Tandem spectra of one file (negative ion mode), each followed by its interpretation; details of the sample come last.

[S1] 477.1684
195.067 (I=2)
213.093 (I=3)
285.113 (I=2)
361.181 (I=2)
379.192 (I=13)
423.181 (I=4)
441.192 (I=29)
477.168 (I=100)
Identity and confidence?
Composition C25H30ClO7-; not identified further. (p = 0.97).
Peak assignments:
477.168 C25H30ClO7- precursor
441.192 C25H29O7- loss of HCl
423.181 C25H27O6- loss of H3ClO
379.192 C24H27O4- loss of CH3ClO3
361.181 C24H25O3-
285.113 C17H17O4-
213.093 C14H13O2-
195.067 C10H11O4-

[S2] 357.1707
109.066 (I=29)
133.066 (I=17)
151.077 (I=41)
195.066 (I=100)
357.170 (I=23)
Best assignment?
Composition C21H25O5-; not identified further. Possibly formed in the source. (p = 1.00).
Peak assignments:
357.170 C21H25O5- precursor
195.066 C10H11O4-
151.077 C9H11O2-
133.066 C9H9O-
109.066 C7H9O-

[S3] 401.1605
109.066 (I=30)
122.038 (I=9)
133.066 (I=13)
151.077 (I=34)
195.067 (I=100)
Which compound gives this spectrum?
Composition C22H25O7-; not identified further. Likely class: Depsides and depsidones. (p = 1.00).
Peak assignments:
195.067 C10H11O4-
151.077 C9H11O2-
133.066 C9H9O-
109.066 C7H9O-

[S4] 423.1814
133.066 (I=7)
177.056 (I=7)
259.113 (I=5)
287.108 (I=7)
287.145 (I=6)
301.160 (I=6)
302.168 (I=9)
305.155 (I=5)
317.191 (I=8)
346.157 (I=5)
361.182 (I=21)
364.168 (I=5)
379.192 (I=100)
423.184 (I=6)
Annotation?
Composition C25H27O6-; not identified further. (p = 0.97).
Peak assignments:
423.184 C25H27O6- precursor
379.192 C24H27O4- loss of CO2
361.182 C24H25O3- loss of CH2O3
317.191 C23H25O-
305.155 C21H21O2-
301.160 C22H21O-
287.145 C21H19O-
287.108 C20H15O2-
259.113 C19H15O-
177.056 C10H9O3-
133.066 C9H9O-

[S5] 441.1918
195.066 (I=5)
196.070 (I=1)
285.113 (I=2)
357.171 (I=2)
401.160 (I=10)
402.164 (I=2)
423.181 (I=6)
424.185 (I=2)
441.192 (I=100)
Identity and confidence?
Composition C25H29O7-; not identified further. (p = 0.99).
Peak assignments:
441.192 C25H29O7- precursor
423.181 C25H27O6- loss of H2O
401.160 C22H25O7- loss of C3H4
357.171 C21H25O5- loss of C4H4O2
285.113 C17H17O4-
195.066 C10H11O4-

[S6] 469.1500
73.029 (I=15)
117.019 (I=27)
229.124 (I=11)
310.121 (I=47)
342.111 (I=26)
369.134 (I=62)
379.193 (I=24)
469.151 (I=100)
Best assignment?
Ion formula probably C25H25O9-. (p = 0.68).
Peak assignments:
469.151 C25H25O9- precursor
369.134 C21H21O6-
342.111 C19H18O6-•
310.121 C19H18O4-•
229.124 C15H17O2-
117.019 C4H5O4-
73.029 C3H5O2-

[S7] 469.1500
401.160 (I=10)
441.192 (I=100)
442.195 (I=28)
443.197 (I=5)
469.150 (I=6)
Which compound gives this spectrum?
Unknown.

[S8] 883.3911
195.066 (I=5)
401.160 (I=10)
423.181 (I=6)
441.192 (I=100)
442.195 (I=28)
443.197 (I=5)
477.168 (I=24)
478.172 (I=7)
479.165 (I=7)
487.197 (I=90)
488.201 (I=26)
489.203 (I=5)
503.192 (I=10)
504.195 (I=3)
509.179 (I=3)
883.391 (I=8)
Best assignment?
Unknown.

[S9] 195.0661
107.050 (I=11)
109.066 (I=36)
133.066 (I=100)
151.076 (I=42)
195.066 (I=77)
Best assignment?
C10H11O4-; most likely C10H12O4 as [M-H]-. No structure assigned. (p = 0.99).
Peak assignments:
195.066 C10H11O4- precursor
151.076 C9H11O2- loss of CO2
133.066 C9H9O- loss of CH2O3
109.066 C7H9O- loss of C3H2O3
107.050 C7H7O- loss of C3H4O3

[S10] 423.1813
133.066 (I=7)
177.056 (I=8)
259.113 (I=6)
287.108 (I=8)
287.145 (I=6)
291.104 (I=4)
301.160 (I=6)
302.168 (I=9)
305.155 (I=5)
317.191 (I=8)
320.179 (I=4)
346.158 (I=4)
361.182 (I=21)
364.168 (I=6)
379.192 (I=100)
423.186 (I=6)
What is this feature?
Composition C25H27O6-; not identified further. (p = 0.97).
Peak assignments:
423.186 C25H27O6- precursor
379.192 C24H27O4- loss of CO2
361.182 C24H25O3- loss of CH2O3
317.191 C23H25O-
305.155 C21H21O2-
301.160 C22H21O-
287.145 C21H19O-
287.108 C20H15O2-
259.113 C19H15O-
177.056 C10H9O3-
133.066 C9H9O-

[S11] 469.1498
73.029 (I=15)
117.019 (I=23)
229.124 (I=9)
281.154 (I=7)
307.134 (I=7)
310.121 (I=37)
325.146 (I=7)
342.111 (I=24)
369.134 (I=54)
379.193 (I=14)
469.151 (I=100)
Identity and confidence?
Ion formula probably C25H25O9-. (p = 0.68).
Peak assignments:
469.151 C25H25O9- precursor
369.134 C21H21O6-
342.111 C19H18O6-•
310.121 C19H18O4-•
307.134 C20H19O3-
281.154 C19H21O2-
229.124 C15H17O2-
117.019 C4H5O4-
73.029 C3H5O2-

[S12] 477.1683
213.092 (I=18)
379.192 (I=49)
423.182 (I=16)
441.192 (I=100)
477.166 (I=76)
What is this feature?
Composition C25H30ClO7-; not identified further. (p = 0.97).
Peak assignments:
477.166 C25H30ClO7- precursor
441.192 C25H29O7- loss of HCl
423.182 C25H27O6- loss of H3ClO
379.192 C24H27O4- loss of CH3ClO3
213.092 C14H13O2-

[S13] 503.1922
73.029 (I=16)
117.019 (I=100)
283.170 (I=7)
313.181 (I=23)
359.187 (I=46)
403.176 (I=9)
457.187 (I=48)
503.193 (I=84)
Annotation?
Composition C26H31O10-; not identified further. (p = 1.00).
Peak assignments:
503.193 C26H31O10- precursor
457.187 C25H29O8- loss of CH2O2
403.176 C22H27O7-
359.187 C21H27O5-
313.181 C20H25O3-
283.170 C19H23O2-
117.019 C4H5O4-
73.029 C3H5O2-

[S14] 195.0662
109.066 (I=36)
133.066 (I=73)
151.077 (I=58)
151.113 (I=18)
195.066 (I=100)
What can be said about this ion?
C10H11O4-; most likely C10H12O4 as [M-H]-. No structure assigned. (p = 0.99).
Peak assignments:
195.066 C10H11O4- precursor
151.077 C9H11O2- loss of CO2
133.066 C9H9O- loss of CH2O3
109.066 C7H9O- loss of C3H2O3

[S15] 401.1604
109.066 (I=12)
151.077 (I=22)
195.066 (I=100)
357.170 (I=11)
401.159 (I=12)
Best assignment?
C22H25O7-; most likely C22H26O7 as [M-H]-. No structure assigned. Likely class: Depsides and depsidones. (p = 1.00).
Peak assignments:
401.159 C22H25O7- precursor
357.170 C21H25O5- loss of CO2
195.066 C10H11O4-
151.077 C9H11O2-
109.066 C7H9O-

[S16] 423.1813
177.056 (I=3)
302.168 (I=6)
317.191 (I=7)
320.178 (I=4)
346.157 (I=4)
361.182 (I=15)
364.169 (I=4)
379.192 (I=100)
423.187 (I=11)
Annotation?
Composition C25H27O6-; not identified further. (p = 0.97).
Peak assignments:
379.192 C24H27O4- loss of CO2
361.182 C24H25O3- loss of CH2O3
317.191 C23H25O-

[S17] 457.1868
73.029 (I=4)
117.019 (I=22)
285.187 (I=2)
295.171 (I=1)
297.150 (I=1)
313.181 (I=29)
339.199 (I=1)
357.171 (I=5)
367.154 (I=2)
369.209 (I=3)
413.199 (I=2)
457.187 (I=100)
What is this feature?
Composition C25H29O8-; not identified further. (p = 0.98).
Peak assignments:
457.187 C25H29O8- precursor
357.171 C21H25O5-
313.181 C20H25O3-
295.171 C20H23O2-
285.187 C19H25O2-
117.019 C4H5O4-
73.029 C3H5O2-

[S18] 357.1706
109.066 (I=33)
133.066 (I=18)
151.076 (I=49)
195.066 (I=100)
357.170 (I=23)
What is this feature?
Composition C21H25O5-; not identified further. Possibly formed in the source. (p = 1.00).
Peak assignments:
357.170 C21H25O5- precursor
195.066 C10H11O4-
151.076 C9H11O2-
133.066 C9H9O-
109.066 C7H9O-

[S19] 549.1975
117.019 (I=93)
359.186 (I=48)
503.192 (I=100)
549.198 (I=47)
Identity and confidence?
Composition C27H33O12-; not identified further. (p = 0.99).
Peak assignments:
549.198 C27H33O12- precursor
503.192 C26H31O10- loss of CH2O2
359.186 C21H27O5-
117.019 C4H5O4-

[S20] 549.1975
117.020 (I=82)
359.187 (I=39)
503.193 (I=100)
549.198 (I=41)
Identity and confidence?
Composition C27H33O12-; not identified further. (p = 0.99).
Peak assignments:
549.198 C27H33O12- precursor
503.193 C26H31O10- loss of CH2O2
359.187 C21H27O5-
117.020 C4H5O4-

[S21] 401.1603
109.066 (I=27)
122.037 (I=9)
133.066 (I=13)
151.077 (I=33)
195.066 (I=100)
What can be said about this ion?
Composition C22H25O7-; not identified further. Likely class: Depsides and depsidones. (p = 1.00).
Peak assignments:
195.066 C10H11O4-
151.077 C9H11O2-
133.066 C9H9O-
109.066 C7H9O-

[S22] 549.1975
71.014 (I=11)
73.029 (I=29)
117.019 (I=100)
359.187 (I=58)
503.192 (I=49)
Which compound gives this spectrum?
Composition C27H33O12-; not identified further. (p = 0.99).
Peak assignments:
503.192 C26H31O10- loss of CH2O2
359.187 C21H27O5-
117.019 C4H5O4-
73.029 C3H5O2-
71.014 C3H3O2-
